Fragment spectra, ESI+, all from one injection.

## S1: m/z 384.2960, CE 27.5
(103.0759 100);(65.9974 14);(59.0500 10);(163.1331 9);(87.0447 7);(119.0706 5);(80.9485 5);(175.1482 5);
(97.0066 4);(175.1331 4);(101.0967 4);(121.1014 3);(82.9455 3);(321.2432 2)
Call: C18H42NO7+; most likely C18H38O7 as [M+NH4]+. No structure assigned. Class: Organooxygen compounds. (p = 0.90). Retention 1.3 min.
Annotated peaks: 175.1482: C13H19+; 163.1331: C8H19O3+; 119.0706: C5H11O3+; 103.0759: C5H11O2+; 87.0447: C4H7O2+; 59.0500: C3H7O+
Possible structures for C18H38O7 [M+NH4]+ (probability): CCCCOCCOCCOCOCOCCOCCOCCCC (in silico) (21%); something else (79%)

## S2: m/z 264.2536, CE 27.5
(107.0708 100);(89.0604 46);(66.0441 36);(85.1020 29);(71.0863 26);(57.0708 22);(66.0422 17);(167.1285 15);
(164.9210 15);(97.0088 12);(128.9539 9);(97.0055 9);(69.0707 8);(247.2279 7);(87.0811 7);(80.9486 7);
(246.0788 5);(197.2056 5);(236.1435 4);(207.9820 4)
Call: C14H34NO3+; most likely C14H30O3 as [M+NH4]+. No structure assigned. Class: Organooxygen compounds. (p = 0.95). Retention 2.3 min.
Annotated peaks: 247.2279: C14H31O3+; 107.0708: C4H11O3+; 87.0811: C5H11O+; 85.1020: C6H13+; 71.0863: C5H11+; 69.0707: C5H9+; 57.0708: C4H9+
Possible structures for C14H30O3 [M+NH4]+ (probability): 2-(2-decoxyethoxy)ethanol, CCCCCCCCCCOCCOCCO (49%); 2-[2-(8-methylnonoxy)ethoxy]ethanol, CC(C)CCCCCCCOCCOCCO (9%); 2-[2-(7-methylnonoxy)ethoxy]ethanol, CCC(C)CCCCCCOCCOCCO (5%); 2-[2-(3-methylnonoxy)ethoxy]ethanol, CCCCCCC(C)CCOCCOCCO (4%); something else (33%)

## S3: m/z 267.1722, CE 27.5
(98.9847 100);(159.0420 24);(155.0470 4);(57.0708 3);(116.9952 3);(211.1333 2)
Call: [M+H]+ of Tributyl phosphate (C12H27O4P); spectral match. CCCCOP(=O)(OCCCC)OCCCC. Belongs to Organic acids and derivatives / Organic phosphoric acids and derivatives. Retention 1.8 min.
Annotated peaks: 155.0470: C4H12O4P+; 98.9847: H4O4P+; 57.0708: C4H9+

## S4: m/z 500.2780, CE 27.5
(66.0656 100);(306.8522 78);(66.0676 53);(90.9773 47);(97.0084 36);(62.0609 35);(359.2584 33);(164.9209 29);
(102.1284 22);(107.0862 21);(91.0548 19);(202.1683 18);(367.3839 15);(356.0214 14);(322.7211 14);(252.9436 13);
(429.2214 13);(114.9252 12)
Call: lysophosphatidylethanolamine; LPE 20:5; C25H42NO7P; [M+H]+. The chain is known only by its carbons and double bonds. Retention 1.9 min.
Annotated peaks: 359.2584: C23H35O3+; 107.0862: C8H11+; 102.1284: C6H16N+; 91.0548: C7H7+; 62.0609: C2H8NO+

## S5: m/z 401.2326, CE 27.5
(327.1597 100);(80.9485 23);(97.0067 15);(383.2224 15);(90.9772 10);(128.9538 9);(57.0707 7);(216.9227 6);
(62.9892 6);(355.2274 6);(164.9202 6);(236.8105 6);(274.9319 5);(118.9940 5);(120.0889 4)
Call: C24H33O5+; most likely C24H32O5 as [M+H]+. No structure assigned. (p = 0.93). Retention 2.2 min.
Annotated peaks: 383.2224: C24H31O4+; 355.2274: C23H31O3+; 327.1597: C20H23O4+; 57.0707: C4H9+

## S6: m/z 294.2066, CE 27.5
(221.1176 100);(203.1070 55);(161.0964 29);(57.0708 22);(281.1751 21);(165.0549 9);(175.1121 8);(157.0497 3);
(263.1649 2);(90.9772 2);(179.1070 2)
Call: Composition C17H28NO3+; not identified further. Class: Benzene and substituted derivatives. (p = 1.00). Retention 1.5 min.
Annotated peaks: 221.1176: C13H17O3+; 175.1121: C12H15O+; 165.0549: C9H9O3+; 161.0964: C11H13O+; 57.0708: C4H9+

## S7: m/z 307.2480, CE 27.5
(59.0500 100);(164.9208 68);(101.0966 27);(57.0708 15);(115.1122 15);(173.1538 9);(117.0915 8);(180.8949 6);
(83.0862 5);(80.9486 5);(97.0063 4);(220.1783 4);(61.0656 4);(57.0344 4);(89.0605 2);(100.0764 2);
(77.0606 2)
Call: C16H35O5+; most likely C16H34O5 as [M+H]+. No structure assigned. Class: Organooxygen compounds. (p = 0.99). Retention 1.3 min.
Annotated peaks: 173.1538: C10H21O2+; 117.0915: C6H13O2+; 115.1122: C7H15O+; 101.0966: C6H13O+; 83.0862: C6H11+; 59.0500: C3H7O+; 57.0708: C4H9+
Possible structures for C16H34O5 [M+H]+ (probability): CCCCOCC(C)OCC(C)OCC(C)OCC(C)O (16%); 3-[3-[3-(3-butoxypropoxy)propoxy]propoxy]propan-1-ol, CCCCOCCCOCCCOCCCOCCCO (15%); 2-[2-[2-(2-butoxypropoxy)propoxy]propoxy]propan-1-ol, CCCCOC(C)COC(C)COC(C)COC(C)CO (4%); something else (65%)

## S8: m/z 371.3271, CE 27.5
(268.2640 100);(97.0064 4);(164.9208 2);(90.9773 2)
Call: Composition C21H43N2O3+; not identified further. (p = 0.97). Retention 1.9 min.
Annotated peaks: 268.2640: C17H34NO+

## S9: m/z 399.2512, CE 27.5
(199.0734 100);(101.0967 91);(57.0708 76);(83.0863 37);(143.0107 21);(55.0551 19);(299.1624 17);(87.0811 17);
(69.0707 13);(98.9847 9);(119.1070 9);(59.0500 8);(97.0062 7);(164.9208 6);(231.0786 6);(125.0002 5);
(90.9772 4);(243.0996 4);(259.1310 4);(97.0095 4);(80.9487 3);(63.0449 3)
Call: [M+H]+ of Tri(butoxyethyl)phosphate (C18H39O7P); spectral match. CCCCOCCOP(=O)(OCCOCCCC)OCCOCCCC. Belongs to Organic acids and derivatives / Organic phosphoric acids and derivatives. Retention 1.9 min.
Annotated peaks: 299.1624: C12H28O6P+; 243.0996: C8H20O6P+; 199.0734: C6H16O5P+; 143.0107: C2H8O5P+; 125.0002: C2H6O4P+; 101.0967: C6H13O+; 98.9847: H4O4P+; 83.0863: C6H11+; 59.0500: C3H7O+; 57.0708: C4H9+; 55.0551: C4H7+

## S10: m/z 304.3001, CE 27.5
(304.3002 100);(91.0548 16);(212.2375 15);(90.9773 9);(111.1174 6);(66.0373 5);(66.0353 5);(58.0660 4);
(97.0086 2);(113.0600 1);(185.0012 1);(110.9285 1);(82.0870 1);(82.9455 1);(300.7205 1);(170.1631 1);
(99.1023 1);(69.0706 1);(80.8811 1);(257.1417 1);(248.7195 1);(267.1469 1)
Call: Composition C21H38N+; not identified further. Class: Benzene and substituted derivatives. (p = 0.99). Retention 1.4 min.
Annotated peaks: 304.3002: precursor; 212.2375: C14H30N+; 111.1174: C8H15+; 91.0548: C7H7+; 69.0706: C5H9+; 58.0660: C3H8N+

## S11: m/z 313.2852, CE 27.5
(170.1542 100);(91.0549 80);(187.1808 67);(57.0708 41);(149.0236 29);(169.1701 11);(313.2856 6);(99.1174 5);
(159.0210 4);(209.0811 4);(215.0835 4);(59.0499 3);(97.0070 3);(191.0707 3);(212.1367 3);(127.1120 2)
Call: C18H37N2O2+; most likely C18H36N2O2 as [M+H]+. No structure assigned. (p = 0.98). Retention 1.6 min.
Annotated peaks: 313.2856: precursor; 187.1808: C10H23N2O+; 170.1542: C10H20NO+; 169.1701: C10H21N2+; 99.1174: C7H15+; 91.0549: C7H7+; 57.0708: C4H9+

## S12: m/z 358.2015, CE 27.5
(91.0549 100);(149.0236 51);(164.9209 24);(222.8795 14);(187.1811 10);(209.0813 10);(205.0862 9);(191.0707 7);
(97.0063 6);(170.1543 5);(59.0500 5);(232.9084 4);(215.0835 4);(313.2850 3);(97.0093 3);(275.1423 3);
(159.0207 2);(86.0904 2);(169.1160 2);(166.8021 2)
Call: C21H28NO4+; most likely C21H24O4 as [M+NH4]+. No structure assigned. Class: Benzene and substituted derivatives. (p = 0.94). Retention 1.7 min.
Annotated peaks: 209.0813: C11H13O4+; 205.0862: C12H13O3+; 191.0707: C11H11O3+; 170.1543: C10H20NO+; 149.0236: C8H5O3+; 91.0549: C7H7+; 59.0500: C3H7O+
Possible structures for C21H24O4 [M+NH4]+ (probability): 1-O-butyl 2-O-(1-phenylpropyl) benzene-1,2-dicarboxylate, CCCCOC(=O)c1ccccc1C(=O)OC(CC)c1ccccc1 (11%); 1-O-butyl 2-O-(3-phenylpropyl) benzene-1,2-dicarboxylate, CCCCOC(=O)c1ccccc1C(=O)OCCCc1ccccc1 (6%); 1-O-butyl 3-O-(3-phenylpropyl) benzene-1,3-dicarboxylate, CCCCOC(=O)c1cccc(C(=O)OCCCc2ccccc2)c1 (3%); something else (80%)

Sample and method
Species: Homo sapiens
Mass spectrometer: Thermo Q Exactive Orbitrap
Study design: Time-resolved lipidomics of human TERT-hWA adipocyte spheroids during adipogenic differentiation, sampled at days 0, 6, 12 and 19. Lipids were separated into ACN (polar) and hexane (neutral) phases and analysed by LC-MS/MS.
Sample metadata: strain: TERT-hWA; material: Adipocyte spheroids; extract: ACN phase; method: ACN phase; reversed phase C18; positive mode; time: day 6; treatment: adipogenic differentiation cocktail
Dataset: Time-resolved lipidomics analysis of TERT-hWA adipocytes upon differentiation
